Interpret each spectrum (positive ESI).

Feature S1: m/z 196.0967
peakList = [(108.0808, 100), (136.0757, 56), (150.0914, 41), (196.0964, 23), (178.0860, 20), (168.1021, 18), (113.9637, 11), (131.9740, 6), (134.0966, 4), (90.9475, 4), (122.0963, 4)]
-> Composition C10H14NO3+; not identified further. Observed at 222 s.
Fragment ions: 108.0808: C7H10N+ (C3H4O3 lost); 122.0963: C8H12N+ (C2H2O3 lost); 134.0966: C9H12N+ (CH2O3 lost); 136.0757: C8H10NO+ (C2H4O2 lost); 150.0914: C9H12NO+ (CH2O2 lost); 168.1021: C9H14NO2+ (CO lost); 178.0860: C10H12NO2+ (H2O lost); 196.0964: C10H14NO3+ precursor

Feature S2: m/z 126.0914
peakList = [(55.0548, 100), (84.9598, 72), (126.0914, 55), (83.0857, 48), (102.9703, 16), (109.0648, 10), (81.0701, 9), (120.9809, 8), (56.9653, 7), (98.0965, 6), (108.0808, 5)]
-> Composition C7H12NO+; not identified further. Observed at 226 s.
Fragment ions: 55.0548: C4H7+ (C3H5NO lost); 81.0701: C6H9+ (CH3NO lost); 83.0857: C6H11+ (HNCO lost); 98.0965: C6H12N+ (CO lost); 108.0808: C7H10N+ (H2O lost); 109.0648: C7H9O+ (NH3 lost); 126.0914: C7H12NO+ precursor

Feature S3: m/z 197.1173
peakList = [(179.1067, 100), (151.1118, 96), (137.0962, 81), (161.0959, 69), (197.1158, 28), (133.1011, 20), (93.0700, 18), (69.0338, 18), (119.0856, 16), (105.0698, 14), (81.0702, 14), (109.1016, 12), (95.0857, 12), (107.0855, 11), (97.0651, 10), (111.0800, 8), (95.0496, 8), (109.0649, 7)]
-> Ion C11H17O3+, likely [M+H]+ of C11H16O3; structure open. Observed at 226 s.
Fragment ions: 69.0338: C4H5O+ (C7H12O2 lost); 81.0702: C6H9+ (C5H8O3 lost); 93.0700: C7H9+ (C4H8O3 lost); 95.0496: C6H7O+ (C5H10O2 lost); 95.0857: C7H11+ (C4H6O3 lost); 97.0651: C6H9O+ (C5H8O2 lost); 105.0698: C8H9+ (C3H8O3 lost); 107.0855: C8H11+ (C3H6O3 lost); 109.0649: C7H9O+ (C4H8O2 lost); 109.1016: C8H13+ (C3H4O3 lost); 111.0800: C7H11O+ (C4H6O2 lost); 119.0856: C9H11+ (C2H6O3 lost); 133.1011: C10H13+ (CH2O2 + H2O lost); 137.0962: C9H13O+ (C2H4O2 lost); 151.1118: C10H15O+ (CH2O2 lost); 161.0959: C11H13O+ (2 H2O lost); 179.1067: C11H15O2+ (H2O lost); 197.1158: C11H17O3+ precursor

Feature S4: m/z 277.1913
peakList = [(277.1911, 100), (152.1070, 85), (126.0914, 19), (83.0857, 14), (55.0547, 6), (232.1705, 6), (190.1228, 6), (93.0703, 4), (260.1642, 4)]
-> Tentative composition C16H25N2O2+. Observed at 227 s.
Fragment ions: 55.0547: C4H7+; 83.0857: C6H11+ (C10H14N2O2 lost); 93.0703: C7H9+ (C9H16N2O2 lost); 126.0914: C7H12NO+ (C9H13NO lost); 152.1070: C9H14NO+ (C7H11NO lost); 190.1228: C12H16NO+ (C4H9NO lost); 232.1705: C15H22NO+ (CH3NO lost); 260.1642: C16H22NO2+ (NH3 lost); 277.1911: C16H25N2O2+ precursor

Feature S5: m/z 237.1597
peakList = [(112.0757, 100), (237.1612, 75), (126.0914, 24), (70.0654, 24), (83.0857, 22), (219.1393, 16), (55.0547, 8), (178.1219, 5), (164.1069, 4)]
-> Composition C13H21N2O2+; not identified further. Observed at 229 s.
Fragment ions: 55.0547: C4H7+ (C9H14N2O2 lost); 70.0654: C4H8N+ (C9H13NO2 lost); 83.0857: C6H11+ (C7H10N2O2 lost); 112.0757: C6H10NO+ (C7H11NO lost); 126.0914: C7H12NO+ (C6H9NO lost); 164.1069: C10H14NO+ (C3H7NO lost); 178.1219: C11H16NO+ (C2H5NO lost); 237.1612: C13H21N2O2+ precursor

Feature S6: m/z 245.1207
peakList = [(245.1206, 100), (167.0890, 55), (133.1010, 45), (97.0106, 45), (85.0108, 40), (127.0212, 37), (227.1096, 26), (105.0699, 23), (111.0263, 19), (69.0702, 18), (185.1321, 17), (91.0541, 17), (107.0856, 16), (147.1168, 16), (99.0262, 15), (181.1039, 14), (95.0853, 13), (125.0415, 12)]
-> Level 4: C12H21O3S+. Observed at 233 s.
Fragment ions: 69.0702: C5H9+ (C7H12O3S lost); 85.0108: C4H5S+ (C8H16O3 lost); 91.0541: C7H7+ (C5H14O3S lost); 95.0853: C7H11+ (C5H10O3S lost); 97.0106: C5H5S+ (C7H16O3 lost); 99.0262: C5H7S+ (C7H14O3 lost); 105.0699: C8H9+ (C4H12O3S lost); 107.0856: C8H11+ (C4H10O3S lost); 111.0263: C6H7S+ (C6H14O3 lost); 125.0415: C7H9S+ (C5H12O3 lost); 127.0212: C6H7OS+ (C6H14O2 lost); 133.1010: C10H13+ (C2H8O3S lost); 147.1168: C11H15+ (CH6O3S lost); 167.0890: C10H15S+ (C2H6O3 lost); 181.1039: C11H17S+ (CH2O2 + H2O lost); 227.1096: C12H19O2S+ (H2O lost); 245.1206: C12H21O3S+ precursor

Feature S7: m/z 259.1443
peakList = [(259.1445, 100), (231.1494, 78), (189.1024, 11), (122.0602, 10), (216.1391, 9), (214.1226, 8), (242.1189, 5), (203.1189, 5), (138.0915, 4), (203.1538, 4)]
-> Composition C15H19N2O2+; not identified further. Observed at 234 s.
Fragment ions: 122.0602: C7H8NO+ (C8H11NO lost); 138.0915: C8H12NO+ (C7H7NO lost); 189.1024: C11H13N2O+ (C4H6O lost); 203.1189: C12H15N2O+ (C3H4O lost); 203.1538: C13H19N2+ (C2O2 lost); 214.1226: C14H16NO+ (CH3NO lost); 216.1391: C14H18NO+ (HNCO lost); 231.1494: C14H19N2O+ (CO lost); 259.1445: C15H19N2O2+ precursor

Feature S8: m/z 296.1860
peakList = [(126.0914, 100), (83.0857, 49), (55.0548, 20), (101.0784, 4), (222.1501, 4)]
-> Composition C16H26NO4+; not identified further. Observed at 238 s.
Fragment ions: 55.0548: C4H7+; 83.0857: C6H11+; 126.0914: C7H12NO+ (C9H14O3 lost)

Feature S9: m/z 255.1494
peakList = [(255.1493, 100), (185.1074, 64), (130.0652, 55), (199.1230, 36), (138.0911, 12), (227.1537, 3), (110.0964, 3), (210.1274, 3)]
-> Composition C16H19N2O+; not identified further. Observed at 238 s.
Fragment ions: 110.0964: C7H12N+ (C9H7NO lost); 130.0652: C9H8N+ (C7H11NO lost); 138.0911: C8H12NO+ (C8H7N lost); 185.1074: C12H13N2+ (C4H6O lost); 199.1230: C13H15N2+ (C3H4O lost); 210.1274: C15H16N+ (CH3NO lost); 227.1537: C15H19N2+ (CO lost); 255.1493: C16H19N2O+ precursor

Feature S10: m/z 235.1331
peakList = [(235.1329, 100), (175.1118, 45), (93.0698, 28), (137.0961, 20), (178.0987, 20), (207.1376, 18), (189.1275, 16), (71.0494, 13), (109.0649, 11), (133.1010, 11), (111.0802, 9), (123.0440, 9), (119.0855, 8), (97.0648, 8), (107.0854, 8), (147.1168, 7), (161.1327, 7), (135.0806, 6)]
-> Composition C14H19O3+; not identified further. Observed at 238 s.
Fragment ions: 71.0494: C4H7O+ (C10H12O2 lost); 93.0698: C7H9+ (C7H10O3 lost); 97.0648: C6H9O+ (C8H10O2 lost); 107.0854: C8H11+ (C6H8O3 lost); 109.0649: C7H9O+ (C7H10O2 lost); 111.0802: C7H11O+ (C7H8O2 lost); 119.0855: C9H11+ (C5H8O3 lost); 123.0440: C7H7O2+ (C7H12O lost); 133.1010: C10H13+ (C4H6O3 lost); 135.0806: C9H11O+ (C5H8O2 lost); 137.0961: C9H13O+ (C5H6O2 lost); 147.1168: C11H15+ (C3H4O3 lost); 161.1327: C12H17+ (C2H2O3 lost); 175.1118: C12H15O+ (C2H4O2 lost); 178.0987: C11H14O2+•; 189.1275: C13H17O+ (CH2O2 lost); 207.1376: C13H19O2+ (CO lost); 235.1329: C14H19O3+ precursor

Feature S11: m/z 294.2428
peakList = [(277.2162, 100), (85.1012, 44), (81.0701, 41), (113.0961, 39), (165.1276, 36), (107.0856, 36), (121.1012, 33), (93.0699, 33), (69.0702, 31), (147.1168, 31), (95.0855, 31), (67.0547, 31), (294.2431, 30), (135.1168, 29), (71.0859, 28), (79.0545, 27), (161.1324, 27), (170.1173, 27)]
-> Composition C18H32NO2+; not identified further. Observed at 239 s.
Fragment ions: 67.0547: C5H7+; 69.0702: C5H9+; 71.0859: C5H11+; 79.0545: C6H7+; 81.0701: C6H9+; 85.1012: C6H13+; 93.0699: C7H9+; 95.0855: C7H11+ (C11H21NO2 lost); 107.0856: C8H11+ (C10H21NO2 lost); 113.0961: C7H13O+ (C11H19NO lost); 121.1012: C9H13+ (C9H19NO2 lost); 135.1168: C10H15+ (C8H17NO2 lost); 147.1168: C11H15+ (C7H17NO2 lost); 161.1324: C12H17+ (C6H15NO2 lost); 165.1276: C11H17O+ (C7H15NO lost); 170.1173: C9H16NO2+ (C9H16 lost); 277.2162: C18H29O2+ (NH3 lost); 294.2431: C18H32NO2+ precursor

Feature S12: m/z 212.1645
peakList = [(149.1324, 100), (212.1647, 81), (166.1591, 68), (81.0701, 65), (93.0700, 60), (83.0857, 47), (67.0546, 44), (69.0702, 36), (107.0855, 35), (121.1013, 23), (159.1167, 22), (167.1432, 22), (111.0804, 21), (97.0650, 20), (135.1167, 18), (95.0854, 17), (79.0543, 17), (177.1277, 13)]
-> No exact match. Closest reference: Dodecanedioic acid, O=C(O)CCCCCCCCCCC(=O)O ([M+H-H2O]+ 213.1485), shifted by -0.9840 (+HN -O). That gives C12H22NO2+. Probably O replaced by NH (such as acid to amide); the site is not known. The link is tentative. Observed at 239 s.
Fragment ions: 67.0546: C5H7+ (C7H15NO2 lost); 69.0702: C5H9+ (C7H13NO2 lost); 79.0543: C6H7+ (C6H15NO2 lost); 81.0701: C6H9+ (C6H13NO2 lost); 83.0857: C6H11+ (C6H11NO2 lost); 93.0700: C7H9+ (C5H13NO2 lost); 95.0854: C7H11+ (C5H11NO2 lost); 97.0650: C6H9O+ (C6H13NO lost); 107.0855: C8H11+ (C4H11NO2 lost); 111.0804: C7H11O+ (C5H11NO lost); 121.1013: C9H13+ (C3H9NO2 lost); 135.1167: C10H15+ (C2H7NO2 lost); 149.1324: C11H17+ (CH5NO2 lost); 159.1167: C12H15+ (2 H2O + NH3 lost); 166.1591: C11H20N+ (CH2O2 lost); 167.1432: C11H19O+ (CH3NO lost); 212.1647: C12H22NO2+ precursor

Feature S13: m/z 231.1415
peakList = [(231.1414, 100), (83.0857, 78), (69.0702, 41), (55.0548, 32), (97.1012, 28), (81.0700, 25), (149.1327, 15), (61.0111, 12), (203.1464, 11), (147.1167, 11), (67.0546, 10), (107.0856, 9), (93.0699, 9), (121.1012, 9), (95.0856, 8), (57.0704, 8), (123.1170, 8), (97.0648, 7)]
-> Composition C12H23O2S+; not identified further. Observed at 240 s.
Fragment ions: 55.0548: C4H7+ (C8H16O2S lost); 57.0704: C4H9+ (C8H14O2S lost); 61.0111: C2H5S+ (C10H18O2 lost); 67.0546: C5H7+ (C7H16O2S lost); 69.0702: C5H9+ (C7H14O2S lost); 81.0700: C6H9+ (C6H14O2S lost); 83.0857: C6H11+ (C6H12O2S lost); 93.0699: C7H9+ (C5H14O2S lost); 95.0856: C7H11+ (C5H12O2S lost); 97.0648: C6H9O+ (C6H14OS lost); 97.1012: C7H13+ (C5H10O2S lost); 107.0856: C8H11+ (C4H12O2S lost); 121.1012: C9H13+ (C3H10O2S lost); 123.1170: C9H15+ (C3H8O2S lost); 147.1167: C11H15+ (CH8O2S lost); 149.1327: C11H17+ (CH6O2S lost); 203.1464: C11H23OS+ (CO lost); 231.1414: C12H23O2S+ precursor

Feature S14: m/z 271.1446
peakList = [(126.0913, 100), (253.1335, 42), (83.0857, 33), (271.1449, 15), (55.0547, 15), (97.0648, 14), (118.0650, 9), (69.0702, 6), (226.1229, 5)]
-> Ion C16H19N2O2+, likely [M+H]+ of C16H18N2O2; structure open. Observed at 242 s.
Fragment ions: 55.0547: C4H7+; 69.0702: C5H9+; 83.0857: C6H11+ (C10H8N2O2 lost); 97.0648: C6H9O+ (C10H10N2O lost); 118.0650: C8H8N+ (C8H11NO2 lost); 126.0913: C7H12NO+ (C9H7NO lost); 226.1229: C15H16NO+ (CH3NO lost); 253.1335: C16H17N2O+ (H2O lost); 271.1449: C16H19N2O2+ precursor

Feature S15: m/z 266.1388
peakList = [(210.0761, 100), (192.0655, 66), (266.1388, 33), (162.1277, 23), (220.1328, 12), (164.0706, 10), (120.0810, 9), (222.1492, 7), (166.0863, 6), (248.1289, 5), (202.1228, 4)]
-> Composition C14H20NO4+; not identified further. Observed at 243 s.
Fragment ions: 120.0810: C8H10N+ (C6H10O4 lost); 162.1277: C11H16N+ (C3H4O4 lost); 164.0706: C9H10NO2+ (C5H10O2 lost); 166.0863: C9H12NO2+ (C5H8O2 lost); 192.0655: C10H10NO3+ (C4H10O lost); 202.1228: C13H16NO+ (CH2O2 + H2O lost); 210.0761: C10H12NO4+ (C4H8 lost); 220.1328: C13H18NO2+ (CH2O2 lost); 222.1492: C13H20NO2+ (CO2 lost); 248.1289: C14H18NO3+ (H2O lost); 266.1388: C14H20NO4+ precursor

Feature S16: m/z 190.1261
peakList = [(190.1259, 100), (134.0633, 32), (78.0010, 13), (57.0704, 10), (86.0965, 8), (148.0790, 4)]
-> Ion C9H20NOS+, likely [M+H]+ of C9H19NOS; structure open. Observed at 244 s.
Fragment ions: 57.0704: C4H9+ (C5H11NOS lost); 78.0010: CH4NOS+ (C8H16 lost); 86.0965: C5H12N+ (C4H8OS lost); 134.0633: C5H12NOS+ (C4H8 lost); 148.0790: C6H14NOS+ (C3H6 lost); 190.1259: C9H20NOS+ precursor

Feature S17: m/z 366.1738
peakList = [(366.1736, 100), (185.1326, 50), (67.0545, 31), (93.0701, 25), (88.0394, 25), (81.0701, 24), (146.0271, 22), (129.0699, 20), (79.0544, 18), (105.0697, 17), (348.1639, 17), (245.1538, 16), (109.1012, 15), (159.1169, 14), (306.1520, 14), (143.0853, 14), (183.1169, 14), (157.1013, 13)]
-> Ion C19H28NO4S+, likely [M+H]+ of C19H27NO4S; structure open. Observed at 245 s.
Fragment ions: 67.0545: C5H7+; 79.0544: C6H7+; 81.0701: C6H9+; 88.0394: C3H6NO2+; 93.0701: C7H9+; 105.0697: C8H9+; 109.1012: C8H13+; 129.0699: C10H9+; 143.0853: C11H11+; 146.0271: C5H8NO2S+; 157.1013: C12H13+; 159.1169: C12H15+; 183.1169: C14H15+ (C5H13NO4S lost); 185.1326: C14H17+ (C5H11NO4S lost); 245.1538: C16H21O2+ (C3H7NO2S lost); 306.1520: C17H24NO2S+ (C2H4O2 lost); 348.1639: C19H26NO3S+ (H2O lost); 366.1736: C19H28NO4S+ precursor
Chance of each structure for C19H27NO4S [M+H]+: CC12CCC3C4CCC(=O)C=C4CCC3C13CC3CC2OS(N)(=O)=O (5%); CC12CCC3C4CCC(=O)C=C4CCC3C13CC3CC2NS(=O)(=O)O (4%); C=C1CC(NS(=O)(=O)O)C2(C)CCC3C4CCC(=O)C=C4CCC3C12 (3%); not listed (88%)

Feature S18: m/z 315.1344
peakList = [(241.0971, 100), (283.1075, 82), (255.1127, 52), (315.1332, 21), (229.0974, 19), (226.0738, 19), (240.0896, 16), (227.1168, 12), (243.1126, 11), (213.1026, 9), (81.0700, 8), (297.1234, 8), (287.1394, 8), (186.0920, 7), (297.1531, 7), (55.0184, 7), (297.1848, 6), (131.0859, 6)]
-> Ion C17H19N2O4+, likely [M+H]+ of C17H18N2O4; structure open. Observed at 245 s.
Fragment ions: 55.0184: C3H3O+; 81.0700: C6H9+; 131.0859: C10H11+ (C7H8N2O4 lost); 186.0920: C12H12NO+ (C5H7NO3 lost); 213.1026: C13H13N2O+ (C4H6O3 lost); 226.0738: C13H10N2O2+•; 229.0974: C13H13N2O2+ (C4H6O2 lost); 240.0896: C14H12N2O2+•; 241.0971: C14H13N2O2+ (C3H6O2 lost); 243.1126: C14H15N2O2+ (C3H4O2 lost); 255.1127: C15H15N2O2+ (C2H4O2 lost); 283.1075: C16H15N2O3+ (CH4O lost); 287.1394: C16H19N2O3+ (CO lost); 297.1234: C17H17N2O3+ (H2O lost); 315.1332: C17H19N2O4+ precursor

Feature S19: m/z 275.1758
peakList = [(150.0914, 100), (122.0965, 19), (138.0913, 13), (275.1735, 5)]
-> Composition C16H23N2O2+; not identified further. Observed at 250 s.
Fragment ions: 122.0965: C8H12N+ (C8H11NO2 lost); 138.0913: C8H12NO+ (C8H11NO lost); 150.0914: C9H12NO+ (C7H11NO lost); 275.1735: C16H23N2O2+ precursor

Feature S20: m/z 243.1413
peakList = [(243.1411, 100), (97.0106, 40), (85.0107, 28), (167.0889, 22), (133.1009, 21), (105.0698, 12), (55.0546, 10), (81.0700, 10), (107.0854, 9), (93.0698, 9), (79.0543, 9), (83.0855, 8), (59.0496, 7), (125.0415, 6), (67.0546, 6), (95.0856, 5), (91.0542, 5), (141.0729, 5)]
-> Tentative composition C13H23O2S+. Observed at 250 s.
Fragment ions: 55.0546: C4H7+ (C9H16O2S lost); 59.0496: C3H7O+ (C10H16OS lost); 67.0546: C5H7+ (C8H16O2S lost); 79.0543: C6H7+ (C7H16O2S lost); 81.0700: C6H9+ (C7H14O2S lost); 83.0855: C6H11+ (C7H12O2S lost); 85.0107: C4H5S+ (C9H18O2 lost); 91.0542: C7H7+ (C6H16O2S lost); 93.0698: C7H9+ (C6H14O2S lost); 95.0856: C7H11+ (C6H12O2S lost); 97.0106: C5H5S+ (C8H18O2 lost); 105.0698: C8H9+ (C5H14O2S lost); 107.0854: C8H11+ (C5H12O2S lost); 125.0415: C7H9S+ (C6H14O2 lost); 133.1009: C10H13+ (C3H10O2S lost); 141.0729: C8H13S+ (C5H10O2 lost); 167.0889: C10H15S+ (C3H8O2 lost); 243.1411: C13H23O2S+ precursor

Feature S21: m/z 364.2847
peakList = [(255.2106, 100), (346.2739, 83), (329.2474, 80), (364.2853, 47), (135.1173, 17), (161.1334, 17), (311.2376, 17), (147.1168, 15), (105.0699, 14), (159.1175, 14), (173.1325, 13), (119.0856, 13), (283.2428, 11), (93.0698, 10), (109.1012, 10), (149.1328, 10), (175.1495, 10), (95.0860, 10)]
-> Composition C22H38NO3+; not identified further. Observed at 251 s.
Fragment ions: 93.0698: C7H9+; 95.0860: C7H11+; 105.0699: C8H9+; 109.1012: C8H13+; 119.0856: C9H11+; 135.1173: C10H15+; 147.1168: C11H15+; 149.1328: C11H17+; 159.1175: C12H15+; 161.1334: C12H17+; 173.1325: C13H17+ (C9H21NO3 lost); 255.2106: C19H27+ (C3H11NO3 lost); 283.2428: C21H31+ (CH7NO3 lost); 311.2376: C22H31O+ (2 H2O + NH3 lost); 329.2474: C22H33O2+ (H2O + NH3 lost); 346.2739: C22H36NO2+ (H2O lost); 364.2853: C22H38NO3+ precursor

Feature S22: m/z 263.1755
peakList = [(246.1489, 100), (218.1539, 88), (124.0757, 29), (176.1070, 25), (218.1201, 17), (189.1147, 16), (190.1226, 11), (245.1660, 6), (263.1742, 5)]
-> Composition C15H23N2O2+; not identified further. Observed at 252 s.
Fragment ions: 124.0757: C7H10NO+ (C8H13NO lost); 176.1070: C11H14NO+ (C4H9NO lost); 189.1147: C12H15NO+•; 190.1226: C12H16NO+ (C3H7NO lost); 218.1539: C14H20NO+ (CH3NO lost); 246.1489: C15H20NO2+ (NH3 lost); 263.1742: C15H23N2O2+ precursor

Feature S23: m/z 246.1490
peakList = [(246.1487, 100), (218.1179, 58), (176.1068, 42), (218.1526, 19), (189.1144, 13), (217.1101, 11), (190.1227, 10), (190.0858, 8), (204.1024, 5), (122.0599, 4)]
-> Composition C15H20NO2+; not identified further. Observed at 254 s.
Fragment ions: 122.0599: C7H8NO+ (C8H12O lost); 176.1068: C11H14NO+ (C4H6O lost); 189.1144: C12H15NO+•; 190.0858: C11H12NO2+ (C4H8 lost); 190.1227: C12H16NO+ (C3H4O lost); 204.1024: C12H14NO2+ (C3H6 lost); 217.1101: C13H15NO2+•; 218.1179: C13H16NO2+ (C2H4 lost); 246.1487: C15H20NO2+ precursor
Chance of each structure for C15H19NO2 [M+H]+: 7-ethyl-4-hydroxy-3,3-dimethyl-5-prop-2-enyl-1H-indol-2-one, C=CCc1cc(CC)c2c(c1O)C(C)(C)C(=O)N2 (10%); not listed (90%)

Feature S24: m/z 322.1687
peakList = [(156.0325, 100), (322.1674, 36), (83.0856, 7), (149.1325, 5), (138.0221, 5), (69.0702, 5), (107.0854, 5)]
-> Formula only (level 4): C14H27NO5S, [M+H]+. Observed at 255 s.
Fragment ions: 69.0702: C5H9+; 83.0856: C6H11+; 107.0854: C8H11+; 138.0221: C3H8NO3S+ (C11H20O2 lost); 149.1325: C11H17+ (C3H11NO5S lost); 156.0325: C3H10NO4S+ (C11H18O lost); 322.1674: C14H28NO5S+ precursor

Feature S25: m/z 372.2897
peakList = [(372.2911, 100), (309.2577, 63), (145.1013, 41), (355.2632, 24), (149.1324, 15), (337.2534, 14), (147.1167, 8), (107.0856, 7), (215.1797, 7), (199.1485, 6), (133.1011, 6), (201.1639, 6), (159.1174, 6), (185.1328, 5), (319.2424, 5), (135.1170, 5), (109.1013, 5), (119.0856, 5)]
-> Composition C24H38NO2+; not identified further. Class: Steroids and steroid derivatives. Observed at 255 s.
Fragment ions: 107.0856: C8H11+; 109.1013: C8H13+; 119.0856: C9H11+; 133.1011: C10H13+; 135.1170: C10H15+; 145.1013: C11H13+; 147.1167: C11H15+; 149.1324: C11H17+; 159.1174: C12H15+; 185.1328: C14H17+ (C10H21NO2 lost); 199.1485: C15H19+ (C9H19NO2 lost); 201.1639: C15H21+ (C9H17NO2 lost); 215.1797: C16H23+ (C8H15NO2 lost); 309.2577: C23H33+ (CH5NO2 lost); 319.2424: C24H31+ (2 H2O + NH3 lost); 337.2534: C24H33O+ (H2O + NH3 lost); 355.2632: C24H35O2+ (NH3 lost); 372.2911: C24H38NO2+ precursor

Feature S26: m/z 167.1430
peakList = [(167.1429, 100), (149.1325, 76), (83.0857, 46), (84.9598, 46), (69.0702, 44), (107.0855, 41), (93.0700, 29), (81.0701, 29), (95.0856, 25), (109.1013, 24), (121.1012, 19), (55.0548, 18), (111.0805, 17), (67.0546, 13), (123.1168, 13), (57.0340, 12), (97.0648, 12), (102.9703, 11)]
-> Composition C11H19O+; not identified further. Observed at 256 s.
Fragment ions: 55.0548: C4H7+ (C7H12O lost); 57.0340: C3H5O+ (C8H14 lost); 67.0546: C5H7+ (C6H12O lost); 69.0702: C5H9+ (C6H10O lost); 81.0701: C6H9+ (C5H10O lost); 83.0857: C6H11+ (C5H8O lost); 93.0700: C7H9+ (C4H10O lost); 95.0856: C7H11+ (C4H8O lost); 97.0648: C6H9O+ (C5H10 lost); 107.0855: C8H11+ (C3H8O lost); 109.1013: C8H13+ (C3H6O lost); 111.0805: C7H11O+ (C4H8 lost); 121.1012: C9H13+ (C2H6O lost); 123.1168: C9H15+ (C2H4O lost); 149.1325: C11H17+ (H2O lost); 167.1429: C11H19O+ precursor

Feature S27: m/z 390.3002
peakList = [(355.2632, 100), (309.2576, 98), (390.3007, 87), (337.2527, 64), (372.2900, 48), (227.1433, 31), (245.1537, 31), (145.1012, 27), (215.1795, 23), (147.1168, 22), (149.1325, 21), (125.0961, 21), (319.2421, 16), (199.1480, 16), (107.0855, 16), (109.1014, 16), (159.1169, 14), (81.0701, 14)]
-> Composition C24H40NO3+; not identified further. Class: Steroids and steroid derivatives. Observed at 258 s.
Fragment ions: 81.0701: C6H9+; 107.0855: C8H11+; 109.1014: C8H13+; 125.0961: C8H13O+; 145.1012: C11H13+; 147.1168: C11H15+; 149.1325: C11H17+; 159.1169: C12H15+; 199.1480: C15H19+ (C9H21NO3 lost); 215.1795: C16H23+ (C8H17NO3 lost); 245.1537: C16H21O2+ (C8H19NO lost); 309.2576: C23H33+ (CH7NO3 lost); 319.2421: C24H31+ (H9NO3 lost); 337.2527: C24H33O+ (2 H2O + NH3 lost); 355.2632: C24H35O2+ (H2O + NH3 lost); 372.2900: C24H38NO2+ (H2O lost); 390.3007: C24H40NO3+ precursor

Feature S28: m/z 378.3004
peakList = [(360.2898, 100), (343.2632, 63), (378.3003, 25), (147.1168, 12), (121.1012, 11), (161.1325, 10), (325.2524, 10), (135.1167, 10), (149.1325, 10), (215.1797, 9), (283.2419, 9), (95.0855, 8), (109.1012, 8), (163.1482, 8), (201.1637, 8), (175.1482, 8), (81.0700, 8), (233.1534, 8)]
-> Level 3: related to the [M+H]+ ion of a known compound, CC(CCC(=O)O)C1CCC2C3C(O)CC4CC(NN)CCC4(C)C3CCC12C, with -CH3N (-29.0265 Da). Ion C23H40NO3+, neutral C23H39NO3. The link is tentative. Observed at 258 s.
Fragment ions: 81.0700: C6H9+; 95.0855: C7H11+; 109.1012: C8H13+; 121.1012: C9H13+; 135.1167: C10H15+; 147.1168: C11H15+; 149.1325: C11H17+; 161.1325: C12H17+; 163.1482: C12H19+; 175.1482: C13H19+; 201.1637: C15H21+ (C8H19NO3 lost); 215.1797: C16H23+ (C7H17NO3 lost); 343.2632: C23H35O2+ (H2O + NH3 lost); 360.2898: C23H38NO2+ (H2O lost); 378.3003: C23H40NO3+ precursor

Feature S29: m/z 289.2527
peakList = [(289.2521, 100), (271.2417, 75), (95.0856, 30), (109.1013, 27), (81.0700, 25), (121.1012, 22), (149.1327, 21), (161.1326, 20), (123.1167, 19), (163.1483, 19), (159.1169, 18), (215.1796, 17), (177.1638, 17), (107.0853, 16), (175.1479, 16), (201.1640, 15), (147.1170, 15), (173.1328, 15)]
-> Composition C20H33O+; not identified further. Observed at 259 s.
Fragment ions: 81.0700: C6H9+; 95.0856: C7H11+ (C13H22O lost); 107.0853: C8H11+ (C12H22O lost); 109.1013: C8H13+ (C12H20O lost); 121.1012: C9H13+ (C11H20O lost); 123.1167: C9H15+ (C11H18O lost); 147.1170: C11H15+ (C9H18O lost); 149.1327: C11H17+ (C9H16O lost); 159.1169: C12H15+ (C8H18O lost); 161.1326: C12H17+ (C8H16O lost); 163.1483: C12H19+ (C8H14O lost); 173.1328: C13H17+ (C7H16O lost); 175.1479: C13H19+ (C7H14O lost); 177.1638: C13H21+ (C7H12O lost); 201.1640: C15H21+ (C5H12O lost); 215.1796: C16H23+ (C4H10O lost); 271.2417: C20H31+ (H2O lost); 289.2521: C20H33O+ precursor

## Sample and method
Source given for the study: environmental samples
Instrument: Q Exactive
Study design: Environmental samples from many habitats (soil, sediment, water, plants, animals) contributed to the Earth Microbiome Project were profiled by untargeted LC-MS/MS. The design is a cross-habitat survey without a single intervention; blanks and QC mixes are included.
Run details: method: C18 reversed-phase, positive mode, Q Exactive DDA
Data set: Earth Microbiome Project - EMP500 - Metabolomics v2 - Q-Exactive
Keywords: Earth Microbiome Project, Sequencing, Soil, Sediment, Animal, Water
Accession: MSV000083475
